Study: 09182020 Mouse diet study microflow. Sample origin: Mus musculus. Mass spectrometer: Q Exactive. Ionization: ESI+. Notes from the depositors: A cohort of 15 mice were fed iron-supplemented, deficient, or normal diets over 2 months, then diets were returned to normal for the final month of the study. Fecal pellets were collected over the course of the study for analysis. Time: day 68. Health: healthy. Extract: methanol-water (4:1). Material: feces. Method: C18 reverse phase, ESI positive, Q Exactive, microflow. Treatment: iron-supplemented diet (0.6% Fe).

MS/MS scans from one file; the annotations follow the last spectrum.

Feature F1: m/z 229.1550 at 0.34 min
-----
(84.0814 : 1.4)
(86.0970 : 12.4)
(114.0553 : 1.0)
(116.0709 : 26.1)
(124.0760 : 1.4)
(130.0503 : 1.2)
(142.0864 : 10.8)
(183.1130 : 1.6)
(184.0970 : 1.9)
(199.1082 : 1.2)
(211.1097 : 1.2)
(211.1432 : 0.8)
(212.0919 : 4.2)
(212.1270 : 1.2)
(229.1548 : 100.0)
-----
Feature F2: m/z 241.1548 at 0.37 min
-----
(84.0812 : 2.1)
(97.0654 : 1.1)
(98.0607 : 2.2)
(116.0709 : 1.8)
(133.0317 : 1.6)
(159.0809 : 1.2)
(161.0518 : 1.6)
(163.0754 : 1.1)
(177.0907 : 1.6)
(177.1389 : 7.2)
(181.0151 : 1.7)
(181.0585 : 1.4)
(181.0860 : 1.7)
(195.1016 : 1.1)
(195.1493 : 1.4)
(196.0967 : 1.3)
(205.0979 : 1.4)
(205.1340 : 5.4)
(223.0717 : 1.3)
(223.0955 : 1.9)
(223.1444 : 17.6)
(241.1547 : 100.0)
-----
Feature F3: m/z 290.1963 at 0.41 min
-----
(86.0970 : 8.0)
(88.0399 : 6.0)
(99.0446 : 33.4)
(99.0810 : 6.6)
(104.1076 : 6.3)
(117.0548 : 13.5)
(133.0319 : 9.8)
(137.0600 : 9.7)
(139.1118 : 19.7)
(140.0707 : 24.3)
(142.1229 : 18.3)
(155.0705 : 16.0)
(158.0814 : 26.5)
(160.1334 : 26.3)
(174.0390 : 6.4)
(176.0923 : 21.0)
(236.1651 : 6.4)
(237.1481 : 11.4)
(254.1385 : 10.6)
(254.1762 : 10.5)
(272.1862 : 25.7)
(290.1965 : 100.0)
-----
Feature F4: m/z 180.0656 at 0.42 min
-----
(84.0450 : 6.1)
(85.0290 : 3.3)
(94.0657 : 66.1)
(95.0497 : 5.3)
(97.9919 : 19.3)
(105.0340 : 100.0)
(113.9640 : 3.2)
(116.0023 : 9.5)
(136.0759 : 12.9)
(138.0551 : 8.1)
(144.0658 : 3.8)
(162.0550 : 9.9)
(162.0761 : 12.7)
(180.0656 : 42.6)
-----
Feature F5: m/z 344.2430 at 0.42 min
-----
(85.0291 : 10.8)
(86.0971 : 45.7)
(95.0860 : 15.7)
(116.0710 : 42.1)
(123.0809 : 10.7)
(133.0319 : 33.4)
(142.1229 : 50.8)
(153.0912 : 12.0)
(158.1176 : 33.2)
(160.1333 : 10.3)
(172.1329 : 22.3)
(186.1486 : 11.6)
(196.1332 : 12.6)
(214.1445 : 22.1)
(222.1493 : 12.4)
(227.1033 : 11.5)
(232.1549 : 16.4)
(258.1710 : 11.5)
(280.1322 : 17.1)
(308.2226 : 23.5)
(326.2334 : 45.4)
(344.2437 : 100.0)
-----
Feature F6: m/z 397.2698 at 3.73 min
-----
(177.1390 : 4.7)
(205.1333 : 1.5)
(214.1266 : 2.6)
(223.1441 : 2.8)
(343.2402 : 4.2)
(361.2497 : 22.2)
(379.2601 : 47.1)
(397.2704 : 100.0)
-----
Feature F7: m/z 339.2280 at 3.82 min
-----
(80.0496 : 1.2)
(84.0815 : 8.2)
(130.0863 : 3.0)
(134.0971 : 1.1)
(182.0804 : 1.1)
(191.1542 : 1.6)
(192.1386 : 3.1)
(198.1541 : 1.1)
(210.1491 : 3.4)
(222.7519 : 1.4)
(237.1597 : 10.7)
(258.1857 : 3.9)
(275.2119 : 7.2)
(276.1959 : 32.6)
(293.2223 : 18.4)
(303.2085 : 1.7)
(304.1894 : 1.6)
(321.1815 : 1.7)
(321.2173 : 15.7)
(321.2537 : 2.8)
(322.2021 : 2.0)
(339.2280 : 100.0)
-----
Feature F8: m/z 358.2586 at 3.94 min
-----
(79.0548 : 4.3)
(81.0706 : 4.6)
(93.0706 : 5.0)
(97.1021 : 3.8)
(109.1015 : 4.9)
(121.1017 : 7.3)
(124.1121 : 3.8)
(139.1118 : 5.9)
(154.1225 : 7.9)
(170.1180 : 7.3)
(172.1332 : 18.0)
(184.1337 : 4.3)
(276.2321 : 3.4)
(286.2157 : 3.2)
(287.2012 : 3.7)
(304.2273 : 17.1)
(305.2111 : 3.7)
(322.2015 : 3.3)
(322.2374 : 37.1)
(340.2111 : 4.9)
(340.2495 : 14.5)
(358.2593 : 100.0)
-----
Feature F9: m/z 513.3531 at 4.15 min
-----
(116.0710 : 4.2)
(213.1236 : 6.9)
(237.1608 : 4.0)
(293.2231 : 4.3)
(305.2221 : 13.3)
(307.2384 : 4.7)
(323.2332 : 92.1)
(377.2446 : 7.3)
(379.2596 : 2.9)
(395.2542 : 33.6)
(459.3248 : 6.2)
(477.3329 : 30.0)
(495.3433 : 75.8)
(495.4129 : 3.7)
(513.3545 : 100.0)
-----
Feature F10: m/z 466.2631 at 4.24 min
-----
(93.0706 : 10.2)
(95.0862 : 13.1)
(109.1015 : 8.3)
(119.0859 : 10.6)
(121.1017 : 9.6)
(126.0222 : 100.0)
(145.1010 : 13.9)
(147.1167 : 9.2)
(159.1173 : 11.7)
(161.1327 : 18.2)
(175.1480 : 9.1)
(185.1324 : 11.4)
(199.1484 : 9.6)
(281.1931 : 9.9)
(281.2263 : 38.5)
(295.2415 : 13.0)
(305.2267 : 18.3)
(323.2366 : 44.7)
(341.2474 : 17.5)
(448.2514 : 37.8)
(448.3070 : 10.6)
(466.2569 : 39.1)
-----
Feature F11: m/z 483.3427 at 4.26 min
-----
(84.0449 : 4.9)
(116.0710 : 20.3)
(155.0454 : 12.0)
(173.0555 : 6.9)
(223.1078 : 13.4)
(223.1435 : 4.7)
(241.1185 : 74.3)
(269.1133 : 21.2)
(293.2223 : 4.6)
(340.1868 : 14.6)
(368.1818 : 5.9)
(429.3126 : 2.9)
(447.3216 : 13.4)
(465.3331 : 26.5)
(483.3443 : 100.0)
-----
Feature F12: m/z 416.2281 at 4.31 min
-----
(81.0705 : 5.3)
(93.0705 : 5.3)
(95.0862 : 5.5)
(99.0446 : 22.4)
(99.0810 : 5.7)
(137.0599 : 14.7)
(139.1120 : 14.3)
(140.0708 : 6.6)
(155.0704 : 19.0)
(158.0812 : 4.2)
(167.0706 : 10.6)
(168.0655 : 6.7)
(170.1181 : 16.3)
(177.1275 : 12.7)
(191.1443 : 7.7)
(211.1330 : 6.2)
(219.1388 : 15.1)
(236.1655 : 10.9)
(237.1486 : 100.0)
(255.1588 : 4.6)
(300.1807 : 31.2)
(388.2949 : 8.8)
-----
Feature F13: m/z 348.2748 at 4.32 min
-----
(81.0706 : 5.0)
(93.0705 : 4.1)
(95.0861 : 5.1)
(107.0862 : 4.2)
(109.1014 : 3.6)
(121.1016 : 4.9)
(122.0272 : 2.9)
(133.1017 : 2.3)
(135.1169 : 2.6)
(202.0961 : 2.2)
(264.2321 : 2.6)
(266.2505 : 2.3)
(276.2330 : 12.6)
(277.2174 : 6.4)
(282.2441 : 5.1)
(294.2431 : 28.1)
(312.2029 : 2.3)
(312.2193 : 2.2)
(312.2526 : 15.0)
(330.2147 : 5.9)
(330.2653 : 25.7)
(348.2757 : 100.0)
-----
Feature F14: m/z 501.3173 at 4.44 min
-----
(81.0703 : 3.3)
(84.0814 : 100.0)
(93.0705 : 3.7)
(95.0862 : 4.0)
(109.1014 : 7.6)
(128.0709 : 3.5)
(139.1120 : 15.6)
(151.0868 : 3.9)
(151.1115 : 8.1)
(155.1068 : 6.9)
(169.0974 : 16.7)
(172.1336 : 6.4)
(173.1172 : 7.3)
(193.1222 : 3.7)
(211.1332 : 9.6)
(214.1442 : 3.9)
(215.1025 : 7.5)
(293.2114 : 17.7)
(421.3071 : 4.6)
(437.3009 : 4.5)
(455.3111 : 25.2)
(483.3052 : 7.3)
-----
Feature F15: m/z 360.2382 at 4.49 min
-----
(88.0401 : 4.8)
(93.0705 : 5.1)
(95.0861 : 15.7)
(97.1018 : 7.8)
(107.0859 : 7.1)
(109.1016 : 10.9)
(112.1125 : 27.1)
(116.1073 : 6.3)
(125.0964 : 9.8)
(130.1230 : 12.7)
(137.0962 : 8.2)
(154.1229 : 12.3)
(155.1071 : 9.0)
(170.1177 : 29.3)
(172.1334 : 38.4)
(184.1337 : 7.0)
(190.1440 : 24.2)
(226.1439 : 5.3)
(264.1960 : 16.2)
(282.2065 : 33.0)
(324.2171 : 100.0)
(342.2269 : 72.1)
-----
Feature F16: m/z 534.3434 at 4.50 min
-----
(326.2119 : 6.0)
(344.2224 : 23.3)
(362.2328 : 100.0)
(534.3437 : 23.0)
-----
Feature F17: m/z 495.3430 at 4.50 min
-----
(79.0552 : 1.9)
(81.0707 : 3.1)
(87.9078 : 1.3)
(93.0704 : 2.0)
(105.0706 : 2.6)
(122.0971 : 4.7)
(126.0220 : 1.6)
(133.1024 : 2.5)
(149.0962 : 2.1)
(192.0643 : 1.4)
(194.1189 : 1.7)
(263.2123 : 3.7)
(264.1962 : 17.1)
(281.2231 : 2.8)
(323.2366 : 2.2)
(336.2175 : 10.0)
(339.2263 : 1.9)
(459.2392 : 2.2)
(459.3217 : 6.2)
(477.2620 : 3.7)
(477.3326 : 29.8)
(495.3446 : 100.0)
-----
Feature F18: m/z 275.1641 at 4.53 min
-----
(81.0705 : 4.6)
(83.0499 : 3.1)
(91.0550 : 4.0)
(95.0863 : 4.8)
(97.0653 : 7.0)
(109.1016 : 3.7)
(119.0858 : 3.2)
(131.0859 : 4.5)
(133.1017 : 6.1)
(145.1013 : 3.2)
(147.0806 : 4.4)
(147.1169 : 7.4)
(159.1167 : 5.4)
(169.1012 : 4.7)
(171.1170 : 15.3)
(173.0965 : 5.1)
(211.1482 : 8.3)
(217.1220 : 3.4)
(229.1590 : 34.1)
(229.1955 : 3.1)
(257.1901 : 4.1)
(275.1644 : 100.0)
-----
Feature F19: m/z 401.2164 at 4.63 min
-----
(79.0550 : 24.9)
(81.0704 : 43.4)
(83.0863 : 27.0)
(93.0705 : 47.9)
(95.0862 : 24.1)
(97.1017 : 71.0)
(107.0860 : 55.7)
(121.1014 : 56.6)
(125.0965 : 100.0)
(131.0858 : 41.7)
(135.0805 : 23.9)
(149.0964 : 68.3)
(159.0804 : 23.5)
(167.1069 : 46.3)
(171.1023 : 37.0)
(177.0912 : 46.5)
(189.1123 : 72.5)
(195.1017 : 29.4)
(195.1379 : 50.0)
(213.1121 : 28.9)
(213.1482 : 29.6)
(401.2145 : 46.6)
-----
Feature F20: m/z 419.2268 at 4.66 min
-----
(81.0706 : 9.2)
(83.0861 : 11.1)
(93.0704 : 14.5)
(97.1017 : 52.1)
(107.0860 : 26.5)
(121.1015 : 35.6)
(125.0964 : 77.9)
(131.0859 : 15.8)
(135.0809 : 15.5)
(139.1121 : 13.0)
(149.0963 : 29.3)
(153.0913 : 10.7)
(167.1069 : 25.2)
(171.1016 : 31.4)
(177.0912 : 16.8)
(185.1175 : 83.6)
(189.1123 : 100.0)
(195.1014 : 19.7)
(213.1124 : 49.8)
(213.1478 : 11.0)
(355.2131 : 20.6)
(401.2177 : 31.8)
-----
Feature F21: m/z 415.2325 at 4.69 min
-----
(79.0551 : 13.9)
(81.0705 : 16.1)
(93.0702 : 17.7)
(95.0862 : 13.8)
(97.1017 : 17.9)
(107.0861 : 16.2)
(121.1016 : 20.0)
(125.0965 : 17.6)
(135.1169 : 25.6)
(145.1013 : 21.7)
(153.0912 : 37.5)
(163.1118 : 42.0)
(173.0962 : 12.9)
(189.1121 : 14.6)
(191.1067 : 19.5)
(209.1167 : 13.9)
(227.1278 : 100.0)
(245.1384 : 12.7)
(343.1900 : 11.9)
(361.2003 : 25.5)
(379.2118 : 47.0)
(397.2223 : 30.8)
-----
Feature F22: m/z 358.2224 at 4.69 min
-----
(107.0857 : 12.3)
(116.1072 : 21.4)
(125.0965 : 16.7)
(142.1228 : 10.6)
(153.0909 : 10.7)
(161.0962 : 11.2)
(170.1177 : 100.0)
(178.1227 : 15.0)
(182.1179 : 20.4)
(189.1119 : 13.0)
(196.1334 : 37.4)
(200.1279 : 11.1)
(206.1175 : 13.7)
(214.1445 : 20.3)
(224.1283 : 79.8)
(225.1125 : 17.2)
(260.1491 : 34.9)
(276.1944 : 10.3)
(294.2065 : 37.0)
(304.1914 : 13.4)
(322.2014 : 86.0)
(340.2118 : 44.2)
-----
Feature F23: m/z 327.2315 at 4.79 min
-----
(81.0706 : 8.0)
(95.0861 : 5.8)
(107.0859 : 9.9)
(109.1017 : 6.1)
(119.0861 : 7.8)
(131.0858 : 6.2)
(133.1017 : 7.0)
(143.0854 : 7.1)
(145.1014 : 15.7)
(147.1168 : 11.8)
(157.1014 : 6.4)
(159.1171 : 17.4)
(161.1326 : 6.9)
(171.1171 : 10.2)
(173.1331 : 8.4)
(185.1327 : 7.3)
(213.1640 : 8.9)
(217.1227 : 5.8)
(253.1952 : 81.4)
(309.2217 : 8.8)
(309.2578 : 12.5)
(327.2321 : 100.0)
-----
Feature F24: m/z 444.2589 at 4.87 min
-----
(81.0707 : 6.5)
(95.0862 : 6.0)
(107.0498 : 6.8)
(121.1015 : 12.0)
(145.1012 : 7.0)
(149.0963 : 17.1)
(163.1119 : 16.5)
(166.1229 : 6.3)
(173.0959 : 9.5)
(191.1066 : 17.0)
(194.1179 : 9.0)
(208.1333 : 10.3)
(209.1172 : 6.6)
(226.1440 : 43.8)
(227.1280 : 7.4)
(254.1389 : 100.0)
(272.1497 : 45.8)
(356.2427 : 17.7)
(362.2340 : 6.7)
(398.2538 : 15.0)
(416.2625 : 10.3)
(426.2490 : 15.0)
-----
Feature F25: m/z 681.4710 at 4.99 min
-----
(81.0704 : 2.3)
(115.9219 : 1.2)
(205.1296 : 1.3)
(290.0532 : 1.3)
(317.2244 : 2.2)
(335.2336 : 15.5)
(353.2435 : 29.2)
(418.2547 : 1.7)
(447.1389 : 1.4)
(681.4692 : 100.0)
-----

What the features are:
F1 (229.1550): Ion formula C11H21N2O3+; adduct and structure open. Confidence 0.99.
Peak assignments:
229.1548 precursor
199.1082 C9H15N2O3+ (loss of C2H6)
184.0970 C9H14NO3+ (loss of C2H7N)
183.1130 C9H15N2O2+ (loss of C2H6O)
142.0864 C7H12NO2+ (loss of C4H9NO)
130.0503 C5H8NO3+ (loss of C6H13N)
124.0760 C7H10NO+ (loss of C4H11NO2)
116.0709 C5H10NO2+ (loss of C6H11NO)
86.0970 C5H12N+ (loss of C6H9NO3)
84.0814 C5H10N+ (loss of C6H11NO3)
F2 (241.1548): Ion formula C12H21N2O3+; adduct and structure open.
Peak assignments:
241.1547 precursor
223.1444 C12H19N2O2+ (loss of H2O)
205.1340 C12H17N2O+ (loss of 2 H2O)
196.0967 C10H14NO3+ (loss of C2H7N)
195.1493 C11H19N2O+ (loss of CH2O2)
195.1016 C11H15O3+ (loss of CH6N2)
181.0860 C10H13O3+ (loss of C2H8N2)
177.1389 C11H17N2+ (loss of CH2O2 + H2O)
177.0907 C11H13O2+ (loss of CH8N2O)
163.0754 C10H11O2+ (loss of C2H10N2O)
159.0809 C11H11O+ (loss of CH10N2O2)
116.0709 C5H10NO2+ (loss of C7H11NO)
98.0607 C5H8NO+ (loss of C7H13NO2)
97.0654 C6H9O+ (loss of C6H12N2O2)
84.0812 C5H10N+ (loss of C7H11NO3)
Candidates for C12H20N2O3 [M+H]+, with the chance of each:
0.06 6-amino-2-(hex-5-ynoylamino)hexanoic acid, C#CCCCC(=O)NC(CCCCN)C(=O)O
0.03 Neohydroxyaspergillic Acid, CC(C)Cc1ncc(C(O)C(C)C)n(O)c1=O
0.03 CCC(C)(O)c1cnc(CC(C)C)c(=O)n1O
0.88 none of these
F3 (290.1963): Ion formula probably C14H28NO5+.
Peak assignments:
290.1965 precursor
272.1862 C14H26NO4+ (loss of H2O)
254.1762 C14H24NO3+ (loss of 2 H2O)
237.1481 C14H21O3+ (loss of 2 H2O + NH3)
236.1651 C14H22NO2+ (loss of 3 H2O)
176.0923 C7H14NO4+ (loss of C7H14O)
160.1334 C8H18NO2+ (loss of C6H10O3)
158.0814 C7H12NO3+ (loss of C7H16O2)
155.0705 C8H11O3+ (loss of C6H17NO2)
142.1229 C8H16NO+ (loss of C6H12O4)
140.0707 C7H10NO2+ (loss of C7H18O3)
139.1118 C9H15O+ (loss of C5H13NO4)
137.0600 C8H9O2+ (loss of C6H19NO3)
117.0548 C5H9O3+ (loss of C9H19NO2)
104.1076 C5H14NO+ (loss of C9H14O4)
99.0810 C6H11O+ (loss of C8H17NO4)
99.0446 C5H7O2+ (loss of C9H21NO3)
88.0399 C3H6NO2+
86.0970 C5H12N+
F4 (180.0656): Ion C9H10NO3+, likely [M+H]+ of C9H9NO3; structure open.
Peak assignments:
180.0656 precursor
162.0550 C9H8NO2+ (loss of H2O)
138.0551 C7H8NO2+ (loss of C2H2O)
136.0759 C8H10NO+ (loss of CO2)
105.0340 C7H5O+ (loss of C2H5NO2)
95.0497 C6H7O+ (loss of C3H3NO2)
94.0657 C6H8N+ (loss of C3H2O3)
84.0450 C4H6NO+ (loss of C5H4O2)
Candidates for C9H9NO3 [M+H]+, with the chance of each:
0.40 4-Acetamidobenzoic acid, CC(=O)Nc1ccc(C(=O)O)cc1
0.05 Hippuric acid, O=C(O)CNC(=O)c1ccccc1
0.55 none of these
F5 (344.2430): Ion formula C18H34NO5+; adduct and structure open.
Peak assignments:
344.2437 precursor
326.2334 C18H32NO4+ (loss of H2O)
308.2226 C18H30NO3+ (loss of 2 H2O)
258.1710 C13H24NO4+ (loss of C5H10O)
232.1549 C11H22NO4+ (loss of C7H12O)
214.1445 C11H20NO3+ (loss of C7H14O2)
196.1332 C11H18NO2+ (loss of C7H16O3)
186.1486 C10H20NO2+ (loss of C8H14O3)
172.1329 C9H18NO2+ (loss of C9H16O3)
160.1333 C8H18NO2+ (loss of C10H16O3)
158.1176 C8H16NO2+ (loss of C10H18O3)
153.0912 C9H13O2+ (loss of C9H21NO3)
142.1229 C8H16NO+
123.0809 C8H11O+
116.0710 C5H10NO2+
95.0860 C7H11+
86.0971 C5H12N+
85.0291 C4H5O2+
F6 (397.2698): Ion formula C21H37N2O5+; adduct and structure open. Confidence 0.93.
Peak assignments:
397.2704 precursor
379.2601 C21H35N2O4+ (loss of H2O)
361.2497 C21H33N2O3+ (loss of 2 H2O)
223.1441 C12H19N2O2+ (loss of C9H18O3)
177.1390 C11H17N2+
F7 (339.2280): Ion formula C18H31N2O4+; adduct and structure open.
Peak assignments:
339.2280 precursor
322.2021 C18H28NO4+ (loss of NH3)
321.2173 C18H29N2O3+ (loss of H2O)
303.2085 C18H27N2O2+ (loss of 2 H2O)
293.2223 C17H29N2O2+ (loss of CH2O2)
276.1959 C17H26NO2+ (loss of CH5NO2)
275.2119 C17H27N2O+ (loss of CH2O2 + H2O)
258.1857 C17H24NO+ (loss of CH7NO3)
237.1597 C13H21N2O2+ (loss of C5H10O2)
210.1491 C12H20NO2+ (loss of C6H11NO2)
192.1386 C12H18NO+ (loss of C6H13NO3)
191.1542 C12H19N2+ (loss of C6H12O4)
130.0863 C6H12NO2+
84.0815 C5H10N+
F8 (358.2586): Ion C19H36NO5+, likely [M+H]+ of C19H35NO5; structure open.
Peak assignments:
358.2593 precursor
340.2495 C19H34NO4+ (loss of H2O)
322.2374 C19H32NO3+ (loss of 2 H2O)
305.2111 C19H29O3+ (loss of 2 H2O + NH3)
304.2273 C19H30NO2+ (loss of 3 H2O)
287.2012 C19H27O2+ (loss of H9NO3)
276.2321 C18H30NO+ (loss of CH6O4)
184.1337 C10H18NO2+ (loss of C9H18O3)
172.1332 C9H18NO2+ (loss of C10H18O3)
170.1180 C9H16NO2+ (loss of C10H20O3)
154.1225 C9H16NO+
139.1118 C9H15O+
124.1121 C8H14N+
109.1015 C8H13+
97.1021 C7H13+
93.0706 C7H9+
81.0706 C6H9+
79.0548 C6H7+
F9 (513.3531): Ion formula probably C27H49N2O7+.
Peak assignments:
513.3545 precursor
495.3433 C27H47N2O6+ (loss of H2O)
477.3329 C27H45N2O5+ (loss of 2 H2O)
395.2542 C21H35N2O5+ (loss of C6H14O2)
323.2332 C18H31N2O3+ (loss of C9H18O4)
307.2384 C18H31N2O2+
305.2221 C18H29N2O2+
293.2231 C17H29N2O2+
237.1608 C13H21N2O2+
213.1236 C10H17N2O3+
116.0710 C5H10NO2+
F10 (466.2631): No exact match. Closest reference: taurohyocholic acid, CC(CCC(=O)NCCS(=O)(=O)O)C1CCC2C3C(O)C(O)C4CC(O)CCC4(C)C3CCC12C ([M+H-2H2O]+ 480.2778), shifted by -14.0157 (-CH2). (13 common, 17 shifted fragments) Ion formula C25H40NO5S+. The scaffold is a hypothesis.
Peak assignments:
448.2514 C25H38NO4S+ (loss of H2O)
341.2474 C23H33O2+ (loss of C2H7NO3S)
323.2366 C23H31O+ (loss of C2H9NO4S)
305.2267 C23H29+ (loss of C2H11NO5S)
199.1484 C15H19+
185.1324 C14H17+
175.1480 C13H19+
161.1327 C12H17+
159.1173 C12H15+
147.1167 C11H15+
145.1010 C11H13+
126.0222 C2H8NO3S+
119.0859 C9H11+
109.1015 C8H13+
95.0862 C7H11+
93.0706 C7H9+
F11 (483.3427): Ion formula C26H47N2O6+; adduct and structure open.
Peak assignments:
483.3443 precursor
465.3331 C26H45N2O5+ (loss of H2O)
447.3216 C26H43N2O4+ (loss of 2 H2O)
293.2223 C17H29N2O2+ (loss of C9H18O4)
269.1133 C12H17N2O5+
241.1185 C11H17N2O4+
223.1078 C11H15N2O3+
173.0555 C6H9N2O4+
155.0454 C6H7N2O3+
116.0710 C5H10NO2+
84.0449 C4H6NO+
Candidates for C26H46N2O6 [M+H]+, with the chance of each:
0.11 COC(C(=O)NC1CCCCN(CCC2CCCCC2)C1=O)C(O)C(O)C(O)C=CC(C)(C)C (in silico)
0.89 none of these
F12 (416.2281): Ion formula probably C20H34NO8+. Confidence 0.69.
Peak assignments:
300.1807 C15H26NO5+ (loss of C5H8O3)
255.1588 C14H23O4+ (loss of C6H11NO4)
237.1486 C14H21O3+ (loss of C6H13NO5)
236.1655 C14H22NO2+ (loss of C6H12O6)
219.1388 C14H19O2+ (loss of C6H15NO6)
211.1330 C12H19O3+
191.1443 C13H19O+
177.1275 C12H17O+
170.1181 C9H16NO2+
168.0655 C8H10NO3+
167.0706 C9H11O3+
158.0812 C7H12NO3+
155.0704 C8H11O3+
140.0708 C7H10NO2+
139.1120 C9H15O+
137.0599 C8H9O2+
99.0810 C6H11O+
99.0446 C5H7O2+
95.0862 C7H11+
93.0705 C7H9+
81.0705 C6H9+
F13 (348.2748): Ion C18H38NO5+, likely [M+H]+ of C18H37NO5; structure open.
Peak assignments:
348.2757 precursor
330.2653 C18H36NO4+ (loss of H2O)
294.2431 C18H32NO2+ (loss of 3 H2O)
282.2441 C17H32NO2+ (loss of CH6O3)
277.2174 C18H29O2+ (loss of H9NO3)
276.2330 C18H30NO+ (loss of H8O4)
264.2321 C17H30NO+ (loss of CH8O4)
135.1169 C10H15+
109.1014 C8H13+
107.0862 C8H11+
95.0861 C7H11+
93.0705 C7H9+
81.0706 C6H9+
F14 (501.3173): Best formula C25H44N2O8 as [M+H]+; not identified further.
Peak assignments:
455.3111 C24H43N2O6+ (loss of CH2O2)
437.3009 C24H41N2O5+ (loss of CH2O2 + H2O)
421.3071 C24H41N2O4+ (loss of CH4O4)
293.2114 C18H29O3+
215.1025 C9H15N2O4+
211.1332 C12H19O3+
173.1172 C9H17O3+
172.1336 C9H18NO2+
169.0974 C8H13N2O2+
155.1068 C9H15O2+
151.1115 C10H15O+
139.1120 C9H15O+
109.1014 C8H13+
84.0814 C5H10N+
F15 (360.2382): Ion C18H34NO6+, likely [M+H]+ of C18H33NO6; structure open. Confidence 0.98.
Peak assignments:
342.2269 C18H32NO5+ (loss of H2O)
324.2171 C18H30NO4+ (loss of 2 H2O)
282.2065 C16H28NO3+ (loss of C2H6O3)
264.1960 C16H26NO2+ (loss of C2H8O4)
226.1439 C12H20NO3+ (loss of C6H14O3)
190.1440 C9H20NO3+ (loss of C9H14O3)
184.1337 C10H18NO2+ (loss of C8H16O4)
172.1334 C9H18NO2+ (loss of C9H16O4)
170.1177 C9H16NO2+ (loss of C9H18O4)
155.1071 C9H15O2+
154.1229 C9H16NO+
137.0962 C9H13O+
130.1230 C7H16NO+
125.0964 C8H13O+
116.1073 C6H14NO+
112.1125 C7H14N+
109.1016 C8H13+
107.0859 C8H11+
97.1018 C7H13+
95.0861 C7H11+
93.0705 C7H9+
88.0401 C3H6NO2+
F16 (534.3434): Formula C30H47NO7 ([M+H]+), rings plus double bonds: 8. No structure assigned.
Peak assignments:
534.3437 precursor
362.2328 C21H32NO4+ (loss of C9H16O3)
344.2224 C21H30NO3+ (loss of C9H18O4)
326.2119 C21H28NO2+
F17 (495.3430): Ion formula probably C27H47N2O6+. This ion alone may not settle the call.
Peak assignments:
495.3446 precursor
477.3326 C27H45N2O5+ (loss of H2O)
459.3217 C27H43N2O4+ (loss of 2 H2O)
336.2175 C19H30NO4+ (loss of C8H17NO2)
281.2231 C16H29N2O2+
264.1962 C16H26NO2+
263.2123 C16H27N2O+
194.1189 C11H16NO2+
149.0962 C10H13O+
122.0971 C8H12N+
105.0706 C8H9+
93.0704 C7H9+
81.0707 C6H9+
79.0552 C6H7+
F18 (275.1641): Ion formula C17H23O3+; adduct and structure open. Confidence 1.00.
Peak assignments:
275.1644 precursor
229.1590 C16H21O+ (loss of CH2O2)
217.1220 C14H17O2+ (loss of C3H6O)
211.1482 C16H19+ (loss of CH2O2 + H2O)
173.0965 C12H13O+ (loss of C5H10O2)
171.1170 C13H15+ (loss of C4H8O3)
169.1012 C13H13+ (loss of C4H10O3)
159.1167 C12H15+ (loss of C5H8O3)
147.1169 C11H15+ (loss of C6H8O3)
147.0806 C10H11O+ (loss of C7H12O2)
145.1013 C11H13+ (loss of C6H10O3)
131.0859 C10H11+ (loss of C7H12O3)
119.0858 C9H11+ (loss of C8H12O3)
109.1016 C8H13+ (loss of C9H10O3)
97.0653 C6H9O+ (loss of C11H14O2)
95.0863 C7H11+ (loss of C10H12O3)
91.0550 C7H7+ (loss of C10H16O3)
83.0499 C5H7O+ (loss of C12H16O2)
81.0705 C6H9+ (loss of C11H14O3)
F19 (401.2164): Ion C20H33O8+, likely [M+H]+ of C20H32O8; structure open. Confidence 0.90.
Peak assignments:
401.2145 precursor
213.1482 C12H21O3+ (loss of C8H12O5)
213.1121 C11H17O4+ (loss of C9H16O4)
195.1379 C12H19O2+
195.1017 C11H15O3+
189.1123 C9H17O4+
177.0912 C11H13O2+
171.1023 C9H15O3+
167.1069 C10H15O2+
159.0804 C11H11O+
149.0964 C10H13O+
135.0805 C9H11O+
131.0858 C10H11+
125.0965 C8H13O+
107.0860 C8H11+
97.1017 C7H13+
95.0862 C7H11+
93.0705 C7H9+
83.0863 C6H11+
81.0704 C6H9+
79.0550 C6H7+
F20 (419.2268): Ion formula probably C20H35O9+. This ion alone may not settle the call.
Peak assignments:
401.2177 C20H33O8+ (loss of H2O)
355.2131 C19H31O6+ (loss of CH2O2 + H2O)
213.1124 C11H17O4+
195.1014 C11H15O3+
189.1123 C9H17O4+
185.1175 C10H17O3+
177.0912 C11H13O2+
171.1016 C9H15O3+
167.1069 C10H15O2+
153.0913 C9H13O2+
149.0963 C10H13O+
139.1121 C9H15O+
135.0809 C9H11O+
131.0859 C10H11+
125.0964 C8H13O+
107.0860 C8H11+
97.1017 C7H13+
93.0704 C7H9+
83.0861 C6H11+
81.0706 C6H9+
F21 (415.2325): Ion formula probably C21H35O8+.
Peak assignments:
397.2223 C21H33O7+ (loss of H2O)
379.2118 C21H31O6+ (loss of 2 H2O)
343.1900 C21H27O4+ (loss of H8O4)
245.1384 C12H21O5+ (loss of C9H14O3)
227.1278 C12H19O4+ (loss of C9H16O4)
191.1067 C12H15O2+
189.1121 C9H17O4+
173.0962 C12H13O+
163.1118 C11H15O+
153.0912 C9H13O2+
145.1013 C11H13+
135.1169 C10H15+
125.0965 C8H13O+
107.0861 C8H11+
97.1017 C7H13+
95.0862 C7H11+
93.0702 C7H9+
81.0705 C6H9+
79.0551 C6H7+
F22 (358.2224): Ion C18H32NO6+, likely [M+H]+ of C18H31NO6; structure open.
Peak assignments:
340.2118 C18H30NO5+ (loss of H2O)
322.2014 C18H28NO4+ (loss of 2 H2O)
304.1914 C18H26NO3+ (loss of 3 H2O)
294.2065 C17H28NO3+ (loss of CH2O2 + H2O)
260.1491 C12H22NO5+ (loss of C6H10O)
225.1125 C12H17O4+ (loss of C6H15NO2)
224.1283 C12H18NO3+ (loss of C6H14O3)
214.1445 C11H20NO3+ (loss of C7H12O3)
200.1279 C10H18NO3+ (loss of C8H14O3)
196.1334 C11H18NO2+ (loss of C7H14O4)
189.1119 C9H17O4+ (loss of C9H15NO2)
182.1179 C10H16NO2+ (loss of C8H16O4)
178.1227 C11H16NO+ (loss of C7H16O5)
170.1177 C9H16NO2+ (loss of C9H16O4)
161.0962 C11H13O+ (loss of C7H19NO5)
153.0909 C9H13O2+
142.1228 C8H16NO+
125.0965 C8H13O+
116.1072 C6H14NO+
107.0857 C8H11+
F23 (327.2315): Ion formula C22H31O2+; adduct and structure open. Confidence 0.99.
Peak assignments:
327.2321 precursor
309.2217 C22H29O+ (loss of H2O)
253.1952 C19H25+ (loss of C3H6O2)
217.1227 C14H17O2+ (loss of C8H14)
213.1640 C16H21+ (loss of C6H10O2)
185.1327 C14H17+ (loss of C8H14O2)
173.1331 C13H17+ (loss of C9H14O2)
171.1171 C13H15+ (loss of C9H16O2)
161.1326 C12H17+ (loss of C10H14O2)
159.1171 C12H15+ (loss of C10H16O2)
157.1014 C12H13+ (loss of C10H18O2)
147.1168 C11H15+ (loss of C11H16O2)
145.1014 C11H13+ (loss of C11H18O2)
143.0854 C11H11+ (loss of C11H20O2)
131.0858 C10H11+ (loss of C12H20O2)
119.0861 C9H11+
109.1017 C8H13+
107.0859 C8H11+
95.0861 C7H11+
81.0706 C6H9+
F24 (444.2589): Ion C22H38NO8+, likely [M+H]+ of C22H37NO8; structure open.
Peak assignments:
426.2490 C22H36NO7+ (loss of H2O)
398.2538 C21H36NO6+ (loss of CH2O2)
362.2340 C21H32NO4+ (loss of CH6O4)
356.2427 C19H34NO5+ (loss of C3H4O3)
272.1497 C13H22NO5+ (loss of C9H16O3)
254.1389 C13H20NO4+ (loss of C9H18O4)
227.1280 C12H19O4+
226.1440 C12H20NO3+
209.1172 C12H17O3+
208.1333 C12H18NO2+
194.1179 C11H16NO2+
191.1066 C12H15O2+
173.0959 C12H13O+
166.1229 C10H16NO+
163.1119 C11H15O+
149.0963 C10H13O+
145.1012 C11H13+
107.0498 C7H7O+
95.0862 C7H11+
81.0707 C6H9+
F25 (681.4710): No confident match or formula.
